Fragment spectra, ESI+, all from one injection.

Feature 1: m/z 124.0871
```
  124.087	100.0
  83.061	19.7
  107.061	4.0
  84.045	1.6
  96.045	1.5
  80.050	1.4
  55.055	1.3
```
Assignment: Composition C6H10N3+; not identified further. Likely class: Diazines. Estimated probability 1.00. Elutes at 11.5 min. Collision energy 60.
Assigned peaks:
  124.087 C6H10N3+ (precursor)
  107.061 C6H7N2+
  83.061 C4H7N2+
  80.050 C5H6N+
  55.055 C4H7+

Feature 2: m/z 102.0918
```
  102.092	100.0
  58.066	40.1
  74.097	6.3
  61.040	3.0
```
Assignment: Composition C5H12NO+; not identified further. Estimated probability 1.00. Elutes at 11.5 min. Collision energy 60.
Assigned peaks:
  102.092 C5H12NO+ (precursor)
  74.097 C4H12N+
  58.066 C3H8N+

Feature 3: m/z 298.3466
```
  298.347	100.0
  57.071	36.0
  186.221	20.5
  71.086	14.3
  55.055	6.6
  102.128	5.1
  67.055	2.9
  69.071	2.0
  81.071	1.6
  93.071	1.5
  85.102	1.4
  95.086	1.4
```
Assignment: Composition C20H44N+; not identified further. Likely class: Organonitrogen compounds. Estimated probability 1.00. Elutes at 11.5 min. Collision energy 60.
Assigned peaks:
  298.347 C20H44N+ (precursor)
  186.221 C12H28N+
  102.128 C6H16N+
  85.102 C6H13+
  71.086 C5H11+
  69.071 C5H9+
  57.071 C4H9+
  55.055 C4H7+

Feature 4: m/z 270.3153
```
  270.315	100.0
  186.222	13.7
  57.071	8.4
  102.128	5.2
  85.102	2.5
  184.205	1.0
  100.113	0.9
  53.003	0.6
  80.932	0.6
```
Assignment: Composition C18H40N+; not identified further. Estimated probability 1.00. Elutes at 11.5 min. Collision energy 60.
Assigned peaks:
  270.315 C18H40N+ (precursor)
  186.222 C12H28N+
  102.128 C6H16N+
  100.113 C6H14N+
  85.102 C6H13+
  57.071 C4H9+

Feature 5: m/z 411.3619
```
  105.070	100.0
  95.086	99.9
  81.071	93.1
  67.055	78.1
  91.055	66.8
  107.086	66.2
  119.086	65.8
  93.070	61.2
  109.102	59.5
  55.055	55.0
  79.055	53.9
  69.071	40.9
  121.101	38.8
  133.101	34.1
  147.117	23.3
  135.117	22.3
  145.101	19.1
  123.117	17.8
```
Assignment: Composition C29H47O+; not identified further. Estimated probability 1.00. Elutes at 11.6 min. Collision energy 60.
Assigned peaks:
  147.117 C11H15+
  145.101 C11H13+
  135.117 C10H15+
  133.101 C10H13+
  123.117 C9H15+
  121.101 C9H13+
  119.086 C9H11+
  109.102 C8H13+
  107.086 C8H11+
  105.070 C8H9+
  95.086 C7H11+
  93.070 C7H9+
  91.055 C7H7+
  81.071 C6H9+
  79.055 C6H7+
  69.071 C5H9+
  67.055 C5H7+
  55.055 C4H7+

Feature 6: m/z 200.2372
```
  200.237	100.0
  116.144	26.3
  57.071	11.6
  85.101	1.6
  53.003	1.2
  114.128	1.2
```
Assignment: Composition C13H30N+; not identified further. Likely class: Organonitrogen compounds. Estimated probability 1.00. Elutes at 11.6 min. Collision energy 60.
Assigned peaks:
  200.237 C13H30N+ (precursor)
  116.144 C7H18N+
  114.128 C7H16N+
  85.101 C6H13+
  57.071 C4H9+

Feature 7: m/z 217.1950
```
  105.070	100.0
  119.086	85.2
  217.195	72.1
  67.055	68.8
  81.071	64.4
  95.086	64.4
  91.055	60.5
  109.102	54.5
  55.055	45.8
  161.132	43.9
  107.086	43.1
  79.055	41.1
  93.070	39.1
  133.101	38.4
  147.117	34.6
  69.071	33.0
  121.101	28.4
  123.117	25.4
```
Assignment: Composition C16H25+; not identified further. Estimated probability 0.99. Elutes at 11.6 min. Collision energy 60.
Assigned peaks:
  217.195 C16H25+ (precursor)
  161.132 C12H17+
  147.117 C11H15+
  133.101 C10H13+
  123.117 C9H15+
  121.101 C9H13+
  119.086 C9H11+
  109.102 C8H13+
  107.086 C8H11+
  105.070 C8H9+
  95.086 C7H11+
  93.070 C7H9+
  91.055 C7H7+
  81.071 C6H9+
  79.055 C6H7+
  69.071 C5H9+
  67.055 C5H7+
  55.055 C4H7+

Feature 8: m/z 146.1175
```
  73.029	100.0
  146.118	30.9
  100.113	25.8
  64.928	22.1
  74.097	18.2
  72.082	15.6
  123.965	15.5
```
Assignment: Composition C7H16NO2+; not identified further. Estimated probability 1.00. Elutes at 11.7 min. Collision energy 60.
Assigned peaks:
  146.118 C7H16NO2+ (precursor)
  100.113 C6H14N+
  74.097 C4H12N+
  73.029 C3H5O2+
  72.082 C4H10N+

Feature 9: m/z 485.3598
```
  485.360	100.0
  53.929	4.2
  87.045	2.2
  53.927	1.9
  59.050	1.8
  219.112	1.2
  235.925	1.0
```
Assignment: No annotation. Elutes at 11.7 min. Collision energy 60.

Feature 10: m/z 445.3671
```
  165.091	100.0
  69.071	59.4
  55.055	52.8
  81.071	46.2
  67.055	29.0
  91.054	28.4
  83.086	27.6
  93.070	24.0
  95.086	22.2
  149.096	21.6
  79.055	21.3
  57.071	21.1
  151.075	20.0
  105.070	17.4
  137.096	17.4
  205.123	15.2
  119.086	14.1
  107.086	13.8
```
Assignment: Composition C29H49O3+; not identified further. Likely class: Prenol lipids. Estimated probability 1.00. Elutes at 11.7 min. Collision energy 60.
Assigned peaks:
  205.123 C13H17O2+
  165.091 C10H13O2+
  149.096 C10H13O+
  137.096 C9H13O+
  119.086 C9H11+
  107.086 C8H11+
  105.070 C8H9+
  95.086 C7H11+
  93.070 C7H9+
  91.054 C7H7+
  83.086 C6H11+
  81.071 C6H9+
  79.055 C6H7+
  69.071 C5H9+
  67.055 C5H7+
  57.071 C4H9+
  55.055 C4H7+

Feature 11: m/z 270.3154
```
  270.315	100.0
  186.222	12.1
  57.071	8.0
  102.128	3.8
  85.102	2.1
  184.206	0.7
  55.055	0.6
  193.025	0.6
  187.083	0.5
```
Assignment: Composition C18H40N+; not identified further. Likely class: Organonitrogen compounds. Estimated probability 1.00. Elutes at 11.7 min. Collision energy 60.
Assigned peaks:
  270.315 C18H40N+ (precursor)
  186.222 C12H28N+
  184.206 C12H26N+
  102.128 C6H16N+
  85.102 C6H13+
  57.071 C4H9+
  55.055 C4H7+

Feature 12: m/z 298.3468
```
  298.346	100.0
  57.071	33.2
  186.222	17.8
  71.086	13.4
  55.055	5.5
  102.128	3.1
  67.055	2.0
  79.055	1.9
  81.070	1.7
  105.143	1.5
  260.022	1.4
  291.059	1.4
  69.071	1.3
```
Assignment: Composition C20H44N+; not identified further. Likely class: Organonitrogen compounds. Estimated probability 1.00. Elutes at 11.7 min. Collision energy 60.
Assigned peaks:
  298.346 C20H44N+ (precursor)
  186.222 C12H28N+
  102.128 C6H16N+
  71.086 C5H11+
  69.071 C5H9+
  57.071 C4H9+
  55.055 C4H7+

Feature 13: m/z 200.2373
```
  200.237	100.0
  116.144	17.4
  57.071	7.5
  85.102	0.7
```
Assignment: Composition C13H30N+; not identified further. Likely class: Organonitrogen compounds. Estimated probability 1.00. Elutes at 11.8 min. Collision energy 60.
Assigned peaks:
  200.237 C13H30N+ (precursor)
  116.144 C7H18N+
  85.102 C6H13+
  57.071 C4H9+

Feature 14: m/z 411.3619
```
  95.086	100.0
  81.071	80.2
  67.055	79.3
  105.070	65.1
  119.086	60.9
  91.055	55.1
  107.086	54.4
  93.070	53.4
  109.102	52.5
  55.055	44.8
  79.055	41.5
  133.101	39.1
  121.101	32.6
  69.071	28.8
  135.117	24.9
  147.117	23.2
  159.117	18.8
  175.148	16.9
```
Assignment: Composition C29H47O+; not identified further. Estimated probability 1.00. Elutes at 11.8 min. Collision energy 60.
Assigned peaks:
  175.148 C13H19+
  159.117 C12H15+
  147.117 C11H15+
  135.117 C10H15+
  133.101 C10H13+
  121.101 C9H13+
  119.086 C9H11+
  109.102 C8H13+
  107.086 C8H11+
  105.070 C8H9+
  95.086 C7H11+
  93.070 C7H9+
  91.055 C7H7+
  81.071 C6H9+
  79.055 C6H7+
  69.071 C5H9+
  67.055 C5H7+
  55.055 C4H7+

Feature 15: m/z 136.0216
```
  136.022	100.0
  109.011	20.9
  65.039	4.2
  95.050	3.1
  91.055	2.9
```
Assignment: Composition C7H6NS+; not identified further. Likely class: Benzothiazoles. Estimated probability 1.00. Elutes at 11.8 min. Collision energy 60.
Assigned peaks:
  136.022 C7H6NS+ (precursor)
  109.011 C6H5S+
  65.039 C5H5+

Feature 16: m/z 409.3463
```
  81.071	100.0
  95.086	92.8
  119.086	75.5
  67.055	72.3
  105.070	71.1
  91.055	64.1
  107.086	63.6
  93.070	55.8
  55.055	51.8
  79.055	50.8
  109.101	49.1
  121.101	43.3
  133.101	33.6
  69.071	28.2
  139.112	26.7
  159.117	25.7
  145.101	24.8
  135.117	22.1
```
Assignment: Composition C29H45O+; not identified further. Estimated probability 0.99. Elutes at 11.8 min. Collision energy 60.
Assigned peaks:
  159.117 C12H15+
  145.101 C11H13+
  139.112 C9H15O+
  135.117 C10H15+
  133.101 C10H13+
  121.101 C9H13+
  119.086 C9H11+
  109.101 C8H13+
  107.086 C8H11+
  105.070 C8H9+
  95.086 C7H11+
  93.070 C7H9+
  91.055 C7H7+
  81.071 C6H9+
  79.055 C6H7+
  69.071 C5H9+
  67.055 C5H7+
  55.055 C4H7+

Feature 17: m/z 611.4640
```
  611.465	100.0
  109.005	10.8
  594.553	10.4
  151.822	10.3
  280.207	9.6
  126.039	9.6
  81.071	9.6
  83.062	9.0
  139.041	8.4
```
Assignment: Unassigned. Elutes at 11.8 min. Collision energy 60.

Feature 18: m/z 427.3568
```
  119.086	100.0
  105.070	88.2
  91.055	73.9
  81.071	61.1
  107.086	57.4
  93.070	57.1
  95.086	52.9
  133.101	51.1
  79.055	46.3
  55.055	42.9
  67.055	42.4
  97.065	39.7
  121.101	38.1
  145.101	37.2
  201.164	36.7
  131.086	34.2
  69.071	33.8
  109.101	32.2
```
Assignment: Composition C29H47O2+; not identified further. Likely class: Prenol lipids. Estimated probability 0.99. Elutes at 11.9 min. Collision energy 60.
Assigned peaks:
  145.101 C11H13+
  133.101 C10H13+
  131.086 C10H11+
  121.101 C9H13+
  119.086 C9H11+
  109.101 C8H13+
  107.086 C8H11+
  105.070 C8H9+
  97.065 C6H9O+
  95.086 C7H11+
  93.070 C7H9+
  91.055 C7H7+
  81.071 C6H9+
  79.055 C6H7+
  69.071 C5H9+
  67.055 C5H7+
  55.055 C4H7+

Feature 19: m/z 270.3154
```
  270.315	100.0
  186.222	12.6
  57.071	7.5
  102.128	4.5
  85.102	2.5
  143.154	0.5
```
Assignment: Composition C18H40N+; not identified further. Likely class: Organonitrogen compounds. Estimated probability 1.00. Elutes at 11.9 min. Collision energy 60.
Assigned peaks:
  270.315 C18H40N+ (precursor)
  186.222 C12H28N+
  102.128 C6H16N+
  85.102 C6H13+
  57.071 C4H9+

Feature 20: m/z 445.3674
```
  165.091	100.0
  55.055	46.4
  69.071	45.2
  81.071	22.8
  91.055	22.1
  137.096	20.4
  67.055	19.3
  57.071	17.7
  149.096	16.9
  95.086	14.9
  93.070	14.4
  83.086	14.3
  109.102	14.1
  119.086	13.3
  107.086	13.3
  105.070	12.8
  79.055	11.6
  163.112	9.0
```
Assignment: Composition C29H49O3+; not identified further. Likely class: Prenol lipids. Estimated probability 1.00. Elutes at 11.9 min. Collision energy 60.
Assigned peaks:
  165.091 C10H13O2+
  163.112 C11H15O+
  149.096 C10H13O+
  137.096 C9H13O+
  119.086 C9H11+
  109.102 C8H13+
  107.086 C8H11+
  105.070 C8H9+
  95.086 C7H11+
  93.070 C7H9+
  91.055 C7H7+
  83.086 C6H11+
  81.071 C6H9+
  79.055 C6H7+
  69.071 C5H9+
  67.055 C5H7+
  57.071 C4H9+
  55.055 C4H7+

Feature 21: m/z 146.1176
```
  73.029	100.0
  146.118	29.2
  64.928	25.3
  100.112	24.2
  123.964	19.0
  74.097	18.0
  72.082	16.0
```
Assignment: Composition C7H16NO2+; not identified further. Estimated probability 1.00. Elutes at 11.9 min. Collision energy 60.
Assigned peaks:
  146.118 C7H16NO2+ (precursor)
  100.112 C6H14N+
  74.097 C4H12N+
  73.029 C3H5O2+
  72.082 C4H10N+

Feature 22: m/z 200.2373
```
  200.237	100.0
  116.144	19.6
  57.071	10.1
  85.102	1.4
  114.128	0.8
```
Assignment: Composition C13H30N+; not identified further. Likely class: Organonitrogen compounds. Estimated probability 0.99. Elutes at 11.9 min. Collision energy 60.
Assigned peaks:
  200.237 C13H30N+ (precursor)
  116.144 C7H18N+
  114.128 C7H16N+
  85.102 C6H13+
  57.071 C4H9+

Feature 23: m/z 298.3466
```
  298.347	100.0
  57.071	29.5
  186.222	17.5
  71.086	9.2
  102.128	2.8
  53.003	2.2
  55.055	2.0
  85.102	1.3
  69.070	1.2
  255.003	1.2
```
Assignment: Composition C20H44N+; not identified further. Likely class: Organonitrogen compounds. Estimated probability 1.00. Elutes at 11.9 min. Collision energy 60.
Assigned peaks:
  298.347 C20H44N+ (precursor)
  186.222 C12H28N+
  102.128 C6H16N+
  85.102 C6H13+
  71.086 C5H11+
  69.070 C5H9+
  57.071 C4H9+
  55.055 C4H7+

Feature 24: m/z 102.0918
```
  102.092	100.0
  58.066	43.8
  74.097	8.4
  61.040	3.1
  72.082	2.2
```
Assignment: Composition C5H12NO+; not identified further. Estimated probability 1.00. Elutes at 11.9 min. Collision energy 60.
Assigned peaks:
  102.092 C5H12NO+ (precursor)
  74.097 C4H12N+
  72.082 C4H10N+
  58.066 C3H8N+

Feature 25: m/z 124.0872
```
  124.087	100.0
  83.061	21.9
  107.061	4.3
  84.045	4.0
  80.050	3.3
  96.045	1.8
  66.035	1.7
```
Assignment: Composition C6H10N3+; not identified further. Estimated probability 1.00. Elutes at 12.0 min. Collision energy 60.
Assigned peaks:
  124.087 C6H10N3+ (precursor)
  107.061 C6H7N2+
  83.061 C4H7N2+
  80.050 C5H6N+
  66.035 C4H4N+

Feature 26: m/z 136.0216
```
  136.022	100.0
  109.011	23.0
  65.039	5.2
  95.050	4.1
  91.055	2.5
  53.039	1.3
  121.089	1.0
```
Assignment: Composition C7H6NS+; not identified further. Estimated probability 1.00. Elutes at 12.0 min. Collision energy 60.
Assigned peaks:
  136.022 C7H6NS+ (precursor)
  109.011 C6H5S+
  65.039 C5H5+

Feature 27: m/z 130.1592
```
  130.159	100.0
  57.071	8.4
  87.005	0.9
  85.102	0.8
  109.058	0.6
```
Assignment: Composition C8H20N+; not identified further. Likely class: Organonitrogen compounds. Estimated probability 0.96. Elutes at 12.0 min. Collision energy 60.
Assigned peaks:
  130.159 C8H20N+ (precursor)
  85.102 C6H13+
  57.071 C4H9+

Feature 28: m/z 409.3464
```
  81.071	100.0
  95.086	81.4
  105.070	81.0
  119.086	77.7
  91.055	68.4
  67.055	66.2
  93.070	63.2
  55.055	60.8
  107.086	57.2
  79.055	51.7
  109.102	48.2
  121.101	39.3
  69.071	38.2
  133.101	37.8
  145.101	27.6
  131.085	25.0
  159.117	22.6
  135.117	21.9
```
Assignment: Composition C29H45O+; not identified further. Estimated probability 0.99. Elutes at 12.0 min. Collision energy 60.
Assigned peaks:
  159.117 C12H15+
  145.101 C11H13+
  135.117 C10H15+
  133.101 C10H13+
  131.085 C10H11+
  121.101 C9H13+
  119.086 C9H11+
  109.102 C8H13+
  107.086 C8H11+
  105.070 C8H9+
  95.086 C7H11+
  93.070 C7H9+
  91.055 C7H7+
  81.071 C6H9+
  79.055 C6H7+
  69.071 C5H9+
  67.055 C5H7+
  55.055 C4H7+

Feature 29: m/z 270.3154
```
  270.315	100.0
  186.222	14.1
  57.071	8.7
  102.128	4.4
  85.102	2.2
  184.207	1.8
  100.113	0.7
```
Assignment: Composition C18H40N+; not identified further. Estimated probability 1.00. Elutes at 12.1 min. Collision energy 60.
Assigned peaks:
  270.315 C18H40N+ (precursor)
  186.222 C12H28N+
  184.207 C12H26N+
  102.128 C6H16N+
  100.113 C6H14N+
  85.102 C6H13+
  57.071 C4H9+

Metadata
Source: Rattus norvegicus
Instrument: Thermo Q Exactive Orbitrap
Material: feces
Time: 2 weeks
Dose: 0.315 g/kg body weight
Treatment: Rhododendron molle extract
Health: CCl4-induced liver fibrosis
Sample metadata: chromatography: Reversed phase; ACQUITY UPLC HSS T3 (100 x 2.1mm, 1.8um)
Dataset: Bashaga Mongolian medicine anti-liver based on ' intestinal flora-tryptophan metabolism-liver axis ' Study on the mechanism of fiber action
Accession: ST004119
